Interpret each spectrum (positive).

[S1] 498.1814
85.028 20 C4H5O2+
97.028 6 C5H5O2+
125.023 28 C6H5O3+
127.039 8 C6H7O3+
145.050 5 C6H9O4+
157.049 100 C7H9O4+
158.053 9
283.080 3
351.307 3
458.992 3
-> C19H32NO14+; most likely C19H28O14 as [M+NH4]+. No structure assigned. Estimated probability 0.98. tR 0.4 min.
Chance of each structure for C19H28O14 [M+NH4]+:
- COc1cc(OC2OC(COC3OC(CO)C(O)C(O)C3O)C(O)C(O)C2O)cc(O)c1O (in silico), p=0.09
- COc1c(O)cc(OC2OC(COC3OC(CO)C(O)C(O)C3O)C(O)C(O)C2O)cc1O (in silico), p=0.04
- something else, p=0.87

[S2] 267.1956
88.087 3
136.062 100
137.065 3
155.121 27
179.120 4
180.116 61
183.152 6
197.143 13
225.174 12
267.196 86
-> No confident match or formula. tR 0.3 min.

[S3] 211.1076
97.065 100 C6H9O+
98.068 18
105.033 27 C7H5O+
109.076 21 C6H9N2+
149.060 51 C9H9O2+ loss of CH6N2O
151.087 22 C8H11N2O+ loss of C2H4O2
193.098 51 C10H13N2O2+ loss of H2O
193.930 44
194.082 31 C10H12NO3+ loss of NH3
211.108 70 C10H15N2O3+ (precursor)
-> Composition C10H15N2O3+; not identified further. Estimated probability 0.99. tR 0.4 min.

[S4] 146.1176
60.081 15 C3H10N+ loss of C4H6O2
84.044 44 C4H6NO+ loss of C3H10O
84.081 5 C5H10N+ loss of C2H6O2
86.060 7 C4H8NO+ loss of C3H8O
86.096 7 C5H12N+ loss of C2H4O2
87.044 100 C4H7O2+ loss of C3H9N
88.047 5
102.055 16 C4H8NO2+ loss of C3H8
130.050 15
146.118 35 C7H16NO2+ (precursor)
-> Composition C7H16NO2+; not identified further. Estimated probability 1.00. tR 0.3 min.

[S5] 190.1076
85.028 14 C4H5O2+
86.060 19 C4H8NO+
88.039 23 C3H6NO2+
95.049 31 C6H7O+ loss of C2H9NO3
109.065 14 C7H9O+ loss of CH7NO3
128.951 34
130.050 14 C5H8NO3+ loss of C3H8O
139.039 14
144.102 100 C7H14NO2+ loss of CH2O2
162.055 16
-> Composition C8H16NO4+; not identified further. Estimated probability 0.98. tR 0.4 min.

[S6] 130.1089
60.056 100
71.061 31 C3H7N2+ loss of CH5N3
72.937 10
85.051 21
87.004 33
88.087 19 C3H10N3+ loss of CH2N2
97.007 10
113.082 9 C4H9N4+ loss of NH3
113.964 29
130.109 67 C4H12N5+ (precursor)
-> C4H12N5+; most likely C4H11N5 as [M+H]+. No structure assigned. Class: Organonitrogen compounds. Estimated probability 0.98. tR 0.4 min.

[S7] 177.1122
55.935 10
88.969 8
97.065 100 C6H9O+ loss of C2H8O3
128.951 38
131.974 19
135.946 16
141.055 9
141.091 75 C8H13O2+ loss of 2 H2O
146.961 13
172.952 11
-> C8H17O4+; most likely C8H16O4 as [M+H]+. No structure assigned. Estimated probability 0.95. tR 0.7 min.

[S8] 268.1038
136.062 100 C5H6N5+ protonated adenine
137.046 12 C5H5N4O+
137.059 2
137.065 6
155.121 4
180.116 8
197.143 1
225.174 2
268.104 13 C10H14N5O4+ (precursor)
-> Best structure, with high confidence: Adenosine, Nc1ncnc2c1ncn2C1OC(CO)C(O)C1O (C10H13N5O4, [M+H]+). Class: Purine nucleosides. Estimated probability 0.92. tR 0.3 min.
Chance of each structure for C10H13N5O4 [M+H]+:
- Adenosine, Nc1ncnc2c1ncn2C1OC(CO)C(O)C1O, p=0.92
- something else, p=0.08

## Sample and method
Organism or sample type: Homo sapiens
MS platform: Q Exactive
Preparation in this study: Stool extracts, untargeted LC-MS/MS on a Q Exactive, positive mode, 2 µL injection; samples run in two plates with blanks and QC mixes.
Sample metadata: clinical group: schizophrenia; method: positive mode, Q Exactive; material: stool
Dataset: Schizophrenia and aging study
Repository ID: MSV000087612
